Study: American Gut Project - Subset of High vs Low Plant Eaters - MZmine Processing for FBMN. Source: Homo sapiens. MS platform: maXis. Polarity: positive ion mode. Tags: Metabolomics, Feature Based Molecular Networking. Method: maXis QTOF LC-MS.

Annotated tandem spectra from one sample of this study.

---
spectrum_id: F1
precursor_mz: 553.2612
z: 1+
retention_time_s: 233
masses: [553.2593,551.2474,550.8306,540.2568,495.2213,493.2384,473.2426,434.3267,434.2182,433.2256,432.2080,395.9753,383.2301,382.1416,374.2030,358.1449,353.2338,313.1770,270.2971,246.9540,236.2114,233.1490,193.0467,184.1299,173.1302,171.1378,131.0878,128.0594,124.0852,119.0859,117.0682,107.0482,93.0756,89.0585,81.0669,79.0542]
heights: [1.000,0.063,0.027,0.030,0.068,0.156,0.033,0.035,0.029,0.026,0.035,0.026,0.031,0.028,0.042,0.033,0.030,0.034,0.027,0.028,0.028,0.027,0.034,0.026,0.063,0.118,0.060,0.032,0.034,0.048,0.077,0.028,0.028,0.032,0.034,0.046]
annotation: ["C26H42NaO11+ (precursor)",null,null,null,null,"C24H38NaO9+",null,null,null,null,null,null,null,null,null,null,null,"C18H26NaO3+",null,null,null,null,"C8H10NaO4+",null,null,"C10H19O2+",null,null,null,"C9H11+",null,"C7H7O+",null,"C4H9O2+",null,"C6H7+"]
Result: Composition C26H42NaO11+; not identified further.

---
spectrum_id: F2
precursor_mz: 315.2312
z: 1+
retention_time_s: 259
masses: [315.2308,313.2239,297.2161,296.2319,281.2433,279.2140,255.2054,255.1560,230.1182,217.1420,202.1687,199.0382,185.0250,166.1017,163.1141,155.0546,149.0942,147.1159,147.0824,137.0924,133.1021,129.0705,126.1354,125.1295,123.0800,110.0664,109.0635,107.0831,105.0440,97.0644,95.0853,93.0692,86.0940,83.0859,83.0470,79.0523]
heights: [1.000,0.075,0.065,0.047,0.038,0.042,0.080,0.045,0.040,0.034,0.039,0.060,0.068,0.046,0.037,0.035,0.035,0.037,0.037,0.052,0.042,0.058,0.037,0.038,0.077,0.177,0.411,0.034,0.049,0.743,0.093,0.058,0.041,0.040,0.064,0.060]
annotation: [null,null,null,null,null,null,null,null,null,null,null,null,null,null,null,null,null,"C11H15+",null,null,null,null,null,null,"C8H11O+",null,"C7H9O+",null,null,"C6H9O+","C7H11+","C7H9+",null,"C6H11+",null,null]
Result: Composition C21H31O2+; not identified further.
Possible structures for C21H30O2 [M+H]+ (probability): progesterone, CC(=O)C1CCC2C3CCC4=CC(=O)CCC4(C)C3CCC12C (23%); CC12CCC(=O)C=C1CCC1C2CCC2(C)C(C)(O)CC3CC312 (5%); Vinyltestosterone, C=CC1(O)CCC2C3CCC4=CC(=O)CCC4(C)C3CCC21C (4%); something else (68%)

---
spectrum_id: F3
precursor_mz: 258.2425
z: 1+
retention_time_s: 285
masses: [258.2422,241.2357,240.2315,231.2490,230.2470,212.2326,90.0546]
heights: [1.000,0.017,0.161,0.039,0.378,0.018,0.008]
annotation: ["C15H32NO2+ (precursor)",null,"C15H30NO+",null,"C14H32NO+",null,null]
Result: C15H32NO2+; most likely C15H31NO2 as [M+H]+. No structure assigned.

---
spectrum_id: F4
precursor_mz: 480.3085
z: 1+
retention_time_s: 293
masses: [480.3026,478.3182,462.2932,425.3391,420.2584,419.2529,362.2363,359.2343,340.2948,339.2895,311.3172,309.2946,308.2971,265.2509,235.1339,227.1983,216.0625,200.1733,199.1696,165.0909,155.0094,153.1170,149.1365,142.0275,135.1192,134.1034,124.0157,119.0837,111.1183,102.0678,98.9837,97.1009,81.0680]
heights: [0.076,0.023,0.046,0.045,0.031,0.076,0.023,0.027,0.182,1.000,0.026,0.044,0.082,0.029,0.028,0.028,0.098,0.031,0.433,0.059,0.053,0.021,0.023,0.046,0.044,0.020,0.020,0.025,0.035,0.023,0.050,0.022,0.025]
annotation: ["C23H47NO7P+ (precursor)",null,null,null,null,"C21H40O6P+",null,null,null,null,null,null,null,null,null,null,"C5H15NO6P+",null,null,"C10H13O2+","C3H8O5P+",null,null,null,null,null,null,null,null,null,"H4O4P+",null,null]
Result: Level 3: LPE 18:1 | C23H46NO7P | [M+H]+. The chain is known only by its carbons and double bonds.

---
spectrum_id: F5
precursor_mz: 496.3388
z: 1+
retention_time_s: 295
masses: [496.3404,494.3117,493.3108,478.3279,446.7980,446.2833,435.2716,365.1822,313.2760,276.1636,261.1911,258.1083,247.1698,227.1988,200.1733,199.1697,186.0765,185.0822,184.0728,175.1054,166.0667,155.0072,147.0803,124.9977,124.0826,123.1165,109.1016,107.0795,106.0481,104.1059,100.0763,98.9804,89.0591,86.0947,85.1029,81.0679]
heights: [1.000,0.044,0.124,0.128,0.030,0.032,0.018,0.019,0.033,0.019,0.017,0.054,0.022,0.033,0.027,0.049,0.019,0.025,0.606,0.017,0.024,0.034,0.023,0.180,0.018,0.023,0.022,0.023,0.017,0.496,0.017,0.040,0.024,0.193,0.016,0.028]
annotation: ["C24H51NO7P+ (precursor)",null,null,"C24H49NO6P+",null,null,null,null,null,null,null,"C8H21NO6P+",null,"C14H27O2+",null,null,null,null,"C5H15NO4P+",null,null,null,null,null,null,null,null,null,null,"C5H14NO+",null,null,null,null,null,null]
Result: lysophosphatidylcholine; LPC 16:0; C24H50NO7P; [M+H]+. Branching and the place of the chain on the backbone are not determined.

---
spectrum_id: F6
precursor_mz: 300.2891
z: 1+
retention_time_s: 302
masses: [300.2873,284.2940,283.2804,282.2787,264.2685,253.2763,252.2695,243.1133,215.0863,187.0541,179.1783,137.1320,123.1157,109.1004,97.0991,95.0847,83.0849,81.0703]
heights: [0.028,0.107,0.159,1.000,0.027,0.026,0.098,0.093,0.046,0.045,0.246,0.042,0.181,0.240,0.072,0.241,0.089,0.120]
annotation: ["C18H38NO2+ (precursor)",null,null,"C18H36NO+",null,null,null,null,null,null,null,"C10H17+","C9H15+","C8H13+",null,"C7H11+","C6H11+","C6H9+"]
Result: C18H38NO2+; most likely C18H37NO2 as [M+H]+. No structure assigned.

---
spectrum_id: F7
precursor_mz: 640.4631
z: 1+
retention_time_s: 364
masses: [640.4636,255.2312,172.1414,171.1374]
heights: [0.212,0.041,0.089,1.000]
annotation: ["C32H66NO11+ (precursor)","C16H31O2+",null,"C10H19O2+"]
Result: C32H66NO11+; most likely C32H62O11 as [M+NH4]+. No structure assigned.
Possible structures for C32H62O11 [M+NH4]+ (probability): CCCCCCCC(=O)OCCOCCOCCOCCOCCOCCOCCOCCOC(=O)CCCCCCC (49%); CCCCCCCC(=O)OCCOCCOCCOCCOCCOCCOCCOCCOC(=O)C(CC)CCCC (5%); something else (46%)

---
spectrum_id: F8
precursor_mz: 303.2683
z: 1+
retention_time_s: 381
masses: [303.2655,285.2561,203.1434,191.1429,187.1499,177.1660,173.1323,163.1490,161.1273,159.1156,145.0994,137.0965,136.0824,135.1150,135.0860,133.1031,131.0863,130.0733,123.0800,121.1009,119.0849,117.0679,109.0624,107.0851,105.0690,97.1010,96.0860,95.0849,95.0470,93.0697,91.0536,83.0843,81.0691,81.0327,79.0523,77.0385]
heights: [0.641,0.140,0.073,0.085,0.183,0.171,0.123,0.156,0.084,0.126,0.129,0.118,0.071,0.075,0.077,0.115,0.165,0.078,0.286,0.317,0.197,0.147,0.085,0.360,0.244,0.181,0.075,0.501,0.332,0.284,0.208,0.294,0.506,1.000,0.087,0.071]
annotation: ["C21H35O+ (precursor)","C21H33+",null,"C13H19O+",null,null,"C13H17+",null,null,"C12H15+",null,null,null,null,null,null,null,null,"C8H11O+","C9H13+","C9H11+",null,null,"C8H11+","C8H9+","C7H13+",null,"C7H11+",null,"C7H9+","C7H7+","C6H11+","C6H9+","C5H5O+",null,"C6H5+"]
Result: Composition C21H35O+; not identified further.
Possible structures for C21H34O [M+H]+ (probability): 2-[(8Z,11Z)-heptadeca-8,11-dienyl]furan, CCCCCC=CCC=CCCCCCCCc1ccco1 (11%); something else (89%)

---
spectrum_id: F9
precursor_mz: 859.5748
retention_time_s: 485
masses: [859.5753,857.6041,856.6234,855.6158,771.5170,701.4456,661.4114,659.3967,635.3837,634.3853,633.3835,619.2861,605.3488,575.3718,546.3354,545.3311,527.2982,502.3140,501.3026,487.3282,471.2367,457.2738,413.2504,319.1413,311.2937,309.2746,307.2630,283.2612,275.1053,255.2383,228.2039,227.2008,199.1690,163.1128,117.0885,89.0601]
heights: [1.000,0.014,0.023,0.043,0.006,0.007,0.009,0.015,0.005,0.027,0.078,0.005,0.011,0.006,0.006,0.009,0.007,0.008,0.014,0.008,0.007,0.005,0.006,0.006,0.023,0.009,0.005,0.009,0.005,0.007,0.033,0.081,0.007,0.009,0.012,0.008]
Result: Unassigned.

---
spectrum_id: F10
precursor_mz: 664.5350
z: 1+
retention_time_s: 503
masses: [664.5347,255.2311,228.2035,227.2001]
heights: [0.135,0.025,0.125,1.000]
annotation: ["C36H74NO9+ (precursor)",null,null,"C14H27O2+"]
Result: C36H74NO9+; most likely C36H70O9 as [M+NH4]+. No structure assigned.
Possible structures for C36H70O9 [M+NH4]+ (probability): CCCCCCCCCCCC(=O)OCCOCCOCCOCCOCCOCCOC(=O)CCCCCCCCCCC (30%); something else (70%)

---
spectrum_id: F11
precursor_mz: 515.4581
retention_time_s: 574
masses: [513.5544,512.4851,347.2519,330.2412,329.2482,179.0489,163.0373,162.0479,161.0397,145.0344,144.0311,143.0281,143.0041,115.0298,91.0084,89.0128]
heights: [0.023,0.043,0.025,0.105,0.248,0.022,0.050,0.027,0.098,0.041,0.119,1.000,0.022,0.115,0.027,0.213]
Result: Not annotated.

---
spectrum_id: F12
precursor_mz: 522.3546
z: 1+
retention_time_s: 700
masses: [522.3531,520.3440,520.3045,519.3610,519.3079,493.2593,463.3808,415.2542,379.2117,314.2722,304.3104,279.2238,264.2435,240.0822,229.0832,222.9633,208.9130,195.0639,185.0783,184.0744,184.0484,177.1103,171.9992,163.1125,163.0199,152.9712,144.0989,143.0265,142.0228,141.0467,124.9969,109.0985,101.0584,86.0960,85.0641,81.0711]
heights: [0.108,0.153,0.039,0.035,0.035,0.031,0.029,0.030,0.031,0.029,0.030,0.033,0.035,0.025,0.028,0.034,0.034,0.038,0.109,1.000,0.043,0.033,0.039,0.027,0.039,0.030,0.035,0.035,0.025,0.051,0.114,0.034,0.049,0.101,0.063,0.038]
annotation: ["C26H53NO7P+ (precursor)",null,null,null,null,null,null,null,null,null,null,null,null,null,null,null,null,null,null,"C12H10NO+",null,null,null,null,null,null,null,null,null,null,null,null,"C5H9O2+","C5H12N+","C5H9O+",null]
Result: Composition C26H53NO7P+; not identified further.

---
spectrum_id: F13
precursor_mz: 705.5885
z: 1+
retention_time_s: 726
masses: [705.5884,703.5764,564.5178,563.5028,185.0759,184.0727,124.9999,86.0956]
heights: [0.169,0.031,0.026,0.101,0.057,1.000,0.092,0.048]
annotation: ["C39H82N2O6P+ (precursor)",null,null,null,null,"C5H15NO4P+","C2H6O4P+","C5H12N+"]
Result: [M+H]+ of SM 34:0;O2, C39H81N2O6P (rule-based lipid annotation). Only the total of carbons and double bonds is known.
